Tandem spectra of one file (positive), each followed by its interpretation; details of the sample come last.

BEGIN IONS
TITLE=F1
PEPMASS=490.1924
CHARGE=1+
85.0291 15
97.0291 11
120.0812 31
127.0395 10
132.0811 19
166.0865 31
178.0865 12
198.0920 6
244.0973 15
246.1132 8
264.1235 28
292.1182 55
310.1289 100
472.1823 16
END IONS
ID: Ion formula C21H32NO12+; adduct and structure open. (p = 1.00). Observed at 59 s.
Fragment ions: m/z 85.0291 C4H5O2+ | m/z 97.0291 C5H5O2+ | m/z 120.0812 C8H10N+ | m/z 127.0395 C6H7O3+ | m/z 132.0811 C9H10N+ | m/z 166.0865 C9H12NO2+ | m/z 178.0865 C10H12NO2+ | m/z 198.0920 C13H12NO+ | m/z 244.0973 C14H14NO3+ | m/z 246.1132 C14H16NO3+ | m/z 264.1235 C14H18NO4+ | m/z 292.1182 C15H18NO5+ (C6H14O7 lost) | m/z 310.1289 C15H20NO6+ (C6H12O6 lost) | m/z 472.1823 C21H30NO11+ (H2O lost)

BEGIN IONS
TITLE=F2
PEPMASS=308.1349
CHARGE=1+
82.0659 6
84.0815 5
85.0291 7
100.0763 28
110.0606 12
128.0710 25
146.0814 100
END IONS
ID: C12H22NO8+; most likely C12H21NO8 as [M+H]+. No structure assigned. (p = 0.92). Observed at 65 s.
Fragment ions: m/z 82.0659 C5H8N+ | m/z 84.0815 C5H10N+ | m/z 85.0291 C4H5O2+ | m/z 100.0763 C5H10NO+ | m/z 110.0606 C6H8NO+ (C6H14O7 lost) | m/z 128.0710 C6H10NO2+ (C6H12O6 lost) | m/z 146.0814 C6H12NO3+ (C6H10O5 lost)

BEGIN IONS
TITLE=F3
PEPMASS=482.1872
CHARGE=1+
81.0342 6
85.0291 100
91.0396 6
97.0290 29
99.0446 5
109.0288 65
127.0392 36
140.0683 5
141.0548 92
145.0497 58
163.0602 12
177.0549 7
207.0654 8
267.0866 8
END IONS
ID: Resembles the [M+NH4]+ spectrum of Orcinol gentiobioside (Cc1cc(O)cc(OC2OC(COC3OC(CO)C(O)C(O)C3O)C(O)C(O)C2O)c1, m/z 466.1919); the precursor differs by +O. Likely C19H28O13, observed as [M+NH4]+. Probably an extra oxygen (hydroxylated or oxidized form); the site is not known. The formula is firmer than the structure. Observed at 65 s.
Fragment ions: m/z 81.0342 C5H5O+ | m/z 85.0291 C4H5O2+ | m/z 97.0290 C5H5O2+ | m/z 109.0288 C6H5O2+ | m/z 127.0392 C6H7O3+ | m/z 141.0548 C7H9O3+ | m/z 145.0497 C6H9O4+ | m/z 163.0602 C6H11O5+ | m/z 207.0654 C11H11O4+

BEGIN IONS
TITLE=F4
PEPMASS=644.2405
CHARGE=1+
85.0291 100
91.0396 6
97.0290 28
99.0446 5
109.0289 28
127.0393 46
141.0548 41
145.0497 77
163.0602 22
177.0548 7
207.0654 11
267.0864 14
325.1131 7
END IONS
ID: Ion formula C25H42NO18+; adduct and structure open. (p = 1.00). Observed at 55 s.
Fragment ions: m/z 85.0291 C4H5O2+ | m/z 91.0396 C3H7O3+ | m/z 97.0290 C5H5O2+ | m/z 99.0446 C5H7O2+ | m/z 109.0289 C6H5O2+ | m/z 127.0393 C6H7O3+ | m/z 141.0548 C7H9O3+ | m/z 145.0497 C6H9O4+ | m/z 163.0602 C6H11O5+ | m/z 177.0548 C10H9O3+ | m/z 207.0654 C11H11O4+ | m/z 267.0864 C13H15O6+ | m/z 325.1131 C12H21O10+

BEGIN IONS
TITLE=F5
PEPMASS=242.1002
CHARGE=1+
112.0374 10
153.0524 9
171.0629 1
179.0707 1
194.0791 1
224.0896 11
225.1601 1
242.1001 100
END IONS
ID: [M+Na]+, C9H17NO5, OC(=O)CCNC(=O)C(O)C(C)(C)CO, pantothenic acid [level 2]. Observed at 61 s.
Fragment ions: m/z 112.0374 C3H7NNaO2+ (C6H10O3 lost) | m/z 153.0524 C6H10NaO3+ (C3H7NO2 lost) | m/z 171.0629 C6H12NaO4+ (C3H5NO lost) | m/z 194.0791 C8H13NNaO3+ (CH4O2 lost) | m/z 224.0896 C9H15NNaO4+ (H2O lost) | m/z 242.1001 C9H17NNaO5+ precursor

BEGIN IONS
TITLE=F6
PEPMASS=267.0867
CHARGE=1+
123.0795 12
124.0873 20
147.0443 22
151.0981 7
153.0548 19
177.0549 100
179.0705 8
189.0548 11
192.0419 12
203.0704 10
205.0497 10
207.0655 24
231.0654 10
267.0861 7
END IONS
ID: Ion formula C13H15O6+; adduct and structure open. (p = 0.95). Observed at 72 s.
Fragment ions: m/z 147.0443 C9H7O2+ (C4H8O4 lost) | m/z 153.0548 C8H9O3+ (C5H6O3 lost) | m/z 177.0549 C10H9O3+ (C3H6O3 lost) | m/z 179.0705 C10H11O3+ (C3H4O3 lost) | m/z 189.0548 C11H9O3+ (C2H6O3 lost) | m/z 192.0419 C10H8O4+• | m/z 203.0704 C12H11O3+ (CH2O2 + H2O lost) | m/z 205.0497 C11H9O4+ (C2H6O2 lost) | m/z 207.0655 C11H11O4+ (C2H4O2 lost) | m/z 231.0654 C13H11O4+ (2 H2O lost) | m/z 267.0861 C13H15O6+ precursor

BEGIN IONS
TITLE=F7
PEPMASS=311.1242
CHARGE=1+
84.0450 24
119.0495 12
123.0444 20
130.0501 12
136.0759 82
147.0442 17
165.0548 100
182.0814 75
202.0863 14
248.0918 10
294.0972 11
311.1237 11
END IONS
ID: Level 2: Glutamyltyrosine | C14H18N2O6 | [M+H]+ | c1cc(CC(N=C(O)CCC(N)C(=O)O)C(=O)O)ccc1O. Observed at 62 s.
Fragment ions: m/z 84.0450 C4H6NO+ | m/z 119.0495 C8H7O+ (C6H12N2O5 lost) | m/z 123.0444 C7H7O2+ (C7H12N2O4 lost) | m/z 130.0501 C5H8NO3+ (C9H11NO3 lost) | m/z 136.0759 C8H10NO+ tyrosine immonium | m/z 147.0442 C9H7O2+ (C5H12N2O4 lost) | m/z 165.0548 C9H9O3+ from *C(Cc1ccc(O)cc1)C(=O)O | m/z 182.0814 C9H12NO3+ (C5H7NO3 lost) | m/z 202.0863 C12H12NO2+ (C2H7NO4 lost) | m/z 248.0918 C13H14NO4+ (CH5NO2 lost) | m/z 294.0972 C14H16NO6+ (NH3 lost) | m/z 311.1237 C14H19N2O6+ precursor

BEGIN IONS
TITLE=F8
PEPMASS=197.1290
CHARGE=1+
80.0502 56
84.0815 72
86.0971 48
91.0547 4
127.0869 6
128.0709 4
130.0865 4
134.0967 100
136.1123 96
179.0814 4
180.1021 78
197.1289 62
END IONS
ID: Ion formula C10H17N2O2+; adduct and structure open. (p = 0.98). Observed at 58 s.
Fragment ions: m/z 80.0502 C5H6N+ (C5H11NO2 lost) | m/z 84.0815 C5H10N+ (C5H7NO2 lost) | m/z 86.0971 C5H12N+ (C5H5NO2 lost) | m/z 91.0547 C7H7+ (C3H10N2O2 lost) | m/z 127.0869 C6H11N2O+ (C4H6O lost) | m/z 128.0709 C6H10NO2+ (C4H7N lost) | m/z 130.0865 C6H12NO2+ (C4H5N lost) | m/z 134.0967 C9H12N+ (CH5NO2 lost) | m/z 136.1123 C9H14N+ (CH3NO2 lost) | m/z 180.1021 C10H14NO2+ (NH3 lost) | m/z 197.1289 C10H17N2O2+ precursor

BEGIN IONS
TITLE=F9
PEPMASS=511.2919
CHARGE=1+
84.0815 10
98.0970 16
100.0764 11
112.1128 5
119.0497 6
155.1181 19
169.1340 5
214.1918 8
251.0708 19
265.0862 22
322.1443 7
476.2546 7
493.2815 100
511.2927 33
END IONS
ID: C28H39N4O5+; most likely C28H38N4O5 as [M+H]+. No structure assigned. (p = 0.96). Observed at 72 s.
Fragment ions: m/z 84.0815 C5H10N+ | m/z 98.0970 C6H12N+ | m/z 100.0764 C5H10NO+ | m/z 112.1128 C7H14N+ | m/z 119.0497 C8H7O+ | m/z 155.1181 C8H15N2O+ | m/z 169.1340 C9H17N2O+ | m/z 214.1918 C11H24N3O+ | m/z 251.0708 C16H11O3+ | m/z 265.0862 C17H13O3+ | m/z 322.1443 C20H20NO3+ (C8H19N3O2 lost) | m/z 476.2546 C28H34N3O4+ (H2O + NH3 lost) | m/z 493.2815 C28H37N4O4+ (H2O lost) | m/z 511.2927 C28H39N4O5+ precursor

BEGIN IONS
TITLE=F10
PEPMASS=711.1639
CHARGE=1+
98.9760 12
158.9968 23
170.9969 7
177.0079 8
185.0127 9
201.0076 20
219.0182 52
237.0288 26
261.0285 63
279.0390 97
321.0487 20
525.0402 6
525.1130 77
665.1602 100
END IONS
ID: Unknown. Observed at 66 s.

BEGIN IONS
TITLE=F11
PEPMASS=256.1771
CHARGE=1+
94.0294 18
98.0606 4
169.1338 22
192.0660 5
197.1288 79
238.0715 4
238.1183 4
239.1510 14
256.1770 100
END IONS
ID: C11H22N5O2+; most likely C11H21N5O2 as [M+H]+. No structure assigned. (p = 0.95). Observed at 56 s.
Candidates for C11H21N5O2 [M+H]+, with the chance of each: CC(C)C1NC(=O)C(CCCNC(=N)N)NC1=O (in silico): 0.15 | CC1CC(C(N)=O)NC(=O)C1CCCN=C(N)N: 0.03 | CC1CC(NC(=O)CCCCN=C(N)N)C(=O)N1: 0.03 | not listed: 0.79
Fragment ions: m/z 94.0294 C5H4NO+ (C6H18N4O lost) | m/z 98.0606 C5H8NO+ (C6H14N4O lost) | m/z 169.1338 C9H17N2O+ (C2H5N3O lost) | m/z 197.1288 C10H17N2O2+ (CH5N3 lost) | m/z 239.1510 C11H19N4O2+ (NH3 lost) | m/z 256.1770 C11H22N5O2+ precursor

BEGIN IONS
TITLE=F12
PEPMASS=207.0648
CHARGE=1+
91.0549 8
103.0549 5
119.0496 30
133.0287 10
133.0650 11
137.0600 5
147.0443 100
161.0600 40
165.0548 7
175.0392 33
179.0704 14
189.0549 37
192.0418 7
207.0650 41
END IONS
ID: Ion formula C11H11O4+; adduct and structure open. (p = 1.00) Co-elutes with F6, which gives this ion as a fragment: possibly formed in the source. Observed at 72 s.
Fragment ions: m/z 91.0549 C7H7+ (C4H4O4 lost) | m/z 103.0549 C8H7+ (C3H4O4 lost) | m/z 119.0496 C8H7O+ (C3H4O3 lost) | m/z 133.0287 C8H5O2+ (C3H6O2 lost) | m/z 133.0650 C9H9O+ (C2H2O3 lost) | m/z 137.0600 C8H9O2+ (C3H2O2 lost) | m/z 147.0443 C9H7O2+ (C2H4O2 lost) | m/z 161.0600 C10H9O2+ (CH2O2 lost) | m/z 165.0548 C9H9O3+ (C2H2O lost) | m/z 175.0392 C10H7O3+ (CH4O lost) | m/z 179.0704 C10H11O3+ (CO lost) | m/z 189.0549 C11H9O3+ (H2O lost) | m/z 207.0650 C11H11O4+ precursor

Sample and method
Source: Mus musculus
Instrument: Q Exactive
Study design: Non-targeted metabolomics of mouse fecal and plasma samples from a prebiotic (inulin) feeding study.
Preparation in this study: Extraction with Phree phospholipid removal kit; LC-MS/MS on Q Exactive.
Extract: Phree phospholipid removal kit
Treatment: inulin prebiotic
Title: Plasma and Fecal Samples
Repository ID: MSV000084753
